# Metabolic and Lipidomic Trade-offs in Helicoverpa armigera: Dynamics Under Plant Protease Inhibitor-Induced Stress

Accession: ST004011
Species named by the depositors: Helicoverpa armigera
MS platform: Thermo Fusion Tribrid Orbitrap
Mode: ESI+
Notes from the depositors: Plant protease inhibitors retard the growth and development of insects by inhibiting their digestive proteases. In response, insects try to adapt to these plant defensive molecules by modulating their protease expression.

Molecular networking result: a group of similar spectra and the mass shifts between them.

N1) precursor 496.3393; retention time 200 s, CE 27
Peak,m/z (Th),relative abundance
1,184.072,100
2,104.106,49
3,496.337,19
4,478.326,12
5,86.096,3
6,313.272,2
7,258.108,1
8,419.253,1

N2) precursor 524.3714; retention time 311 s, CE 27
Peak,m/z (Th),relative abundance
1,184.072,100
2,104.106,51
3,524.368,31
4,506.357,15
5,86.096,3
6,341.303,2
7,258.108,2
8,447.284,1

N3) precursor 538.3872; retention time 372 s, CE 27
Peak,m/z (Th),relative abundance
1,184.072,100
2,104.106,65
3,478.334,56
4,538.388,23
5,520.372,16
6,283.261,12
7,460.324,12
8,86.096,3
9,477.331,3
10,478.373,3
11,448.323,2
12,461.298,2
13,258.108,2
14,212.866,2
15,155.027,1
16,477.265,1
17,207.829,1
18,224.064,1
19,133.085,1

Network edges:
N1 to N2: +28.032, +C2H4
N2 to N3: +14.016, +CH2

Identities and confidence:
N2: Main product ions: 506.357 C26H53NO6P+, 184.072 C5H15NO4P+, 104.106 C5H14NO+. [M+H]+ of LPC 18:0, C26H54NO7P (rule-based lipid annotation).
N1: Lipid: LPC 16:0 (C24H50NO7P, [M+H]+).
N3: Fragments: 184.072 C5H15NO4P+, 104.106 C5H14NO+. Fragments are those of a lysophosphatidylcholine. Mass fits LPC 19:0, C27H56NO7P, as [M+H]+.
